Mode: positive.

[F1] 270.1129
≤ 20 %: 79.0540 [C6H7+],95.0488 [C6H7O+],265.7595,149.0592 [C9H9O2+],85.0869,65.9138,56.9692
> 20 %: 105.0332 [C7H5O+],121.0646 [C8H9O+],122.0598 [C7H8NO+],121.0284 [C7H5O2+]
ID: Likely formula C16H15NO3 ([M+H]+, ion C16H16NO3+). Eluted at 7.9 min.
Possible structures for C16H15NO3 [M+H]+ (probability): COc1ccc(CC(=O)NC(=O)c2ccccc2)cc1 (in silico) (0.16); none of these (0.84)

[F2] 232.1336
≤ 20 %: 118.0649 [C8H8N+],174.1271 [C12H16N+ (loss of C2H2O2)],131.9742,121.0650 [C8H9O+],55.9343,55.0176 [C3H3O+],132.9820
> 20 %: 83.0489 [C5H7O+],55.0541 [C4H7+],150.0913 [C9H12NO+ (loss of C5H6O)]
ID: Likely formula C14H17NO2 ([M+H]+, ion C14H18NO2+). Eluted at 7.9 min.

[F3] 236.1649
≤ 20 %: 105.0696 [C8H9+],57.0697 [C4H9+]
> 20 %: 135.0803 [C9H11O+]
ID: Composition C14H22NO2+; not identified further. Eluted at 7.9 min.

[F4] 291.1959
≤ 20 %: 145.1012 [C11H13+],93.0696 [C7H9+],95.0854 [C7H11+],107.0854 [C8H11+],121.1011 [C9H13+],133.1010 [C10H13+],147.1171 [C11H15+],109.0646 [C7H9O+],119.0854 [C9H11+],105.0697 [C8H9+],191.1428 [C13H19O+],175.1121 [C12H15O+],135.0804 [C9H11O+],131.0858 [C10H11+],107.0491 [C7H7O+],149.0966 [C10H13O+],161.0964 [C11H13O+]
> 20 %: 151.0754 [C9H11O2+],111.0803 [C7H11O+],207.1385 [C13H19O2+ (loss of C5H8O)],123.0803 [C8H11O+],189.1275 [C13H17O+]
ID: Composition C18H27O3+; not identified further. Eluted at 8.2 min.

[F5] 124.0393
≤ 20 %: 83.0600,68.0494 [C4H6N+ (loss of C2O2)],100.0757,53.0384 [C4H5+ (loss of C2HNO2)],63.0664
> 20 %: 80.0492 [C5H6N+ (loss of CO2)],96.0441 [C5H6NO+ (loss of CO)],124.0392 [C6H6NO2+ precursor]
ID: Composition C6H6NO2+; not identified further. Eluted at 8.2 min.

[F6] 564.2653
≤ 20 %: 97.0283 [C5H5O2+],95.0854 [C7H11+],159.0284 [C6H7O5+],137.1324 [C10H17+],99.0441 [C5H7O2+],103.0390 [C4H7O3+],81.0337 [C5H5O+],87.0074 [C3H3O3+],105.0181 [C3H5O4+],231.0510,541.9688,486.7596,443.7328,249.2091,385.7374
> 20 %: 81.0696 [C6H9+],127.0389 [C6H7O3+],109.0282 [C6H5O2+],85.0281 [C4H5O2+]
ID: Likely formula C25H38O13 ([M+NH4]+, ion C25H42NO13+). Eluted at 8.1 min.

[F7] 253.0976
≤ 20 %: 111.0313 [C5H5NO2+•],253.0974 [C15H13N2O2+ precursor],238.0741 [C14H10N2O2+•],95.0488 [C6H7O+]
> 20 %: 79.0414 [C5H5N+•],105.0333 [C7H5O+]
ID: Likely formula C15H12N2O2 ([M+H]+, ion C15H13N2O2+). Eluted at 8.1 min.
Possible structures for C15H12N2O2 [M+H]+ (probability): O-Methylaegelenin, COc1ccc(-c2cnc(-c3cccnc3)o2)cc1 (0.14); 5-(4-methoxyphenyl)-2-pyridin-4-yl-1,3-oxazole, COc1ccc(-c2cnc(-c3ccncc3)o2)cc1 (0.05); none of these (0.81)

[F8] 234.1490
≤ 20 %: 105.0697 [C8H9+],83.0490 [C5H7O+],91.0542 [C7H7+],82.0881,56.9211
> 20 %: 150.0913 [C9H12NO+ (loss of C5H8O)],57.0697 [C4H9+],118.0651 [C8H8N+],55.0540 [C4H7+],121.0644 [C8H9O+],135.0801 [C9H11O+ (loss of C5H9NO)]
ID: Composition C14H20NO2+; not identified further. Class: Phenol ethers. Eluted at 7.9 min.

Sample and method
Species: Piper
Instrument: Orbitrap ID-X
Preparation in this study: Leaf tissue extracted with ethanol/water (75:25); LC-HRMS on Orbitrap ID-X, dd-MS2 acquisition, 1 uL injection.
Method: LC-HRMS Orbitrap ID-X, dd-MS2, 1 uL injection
Material: leaf
Extract: ethanol/water 75:25
Data set: Piper Plants LC-HRMS Screening
Accession: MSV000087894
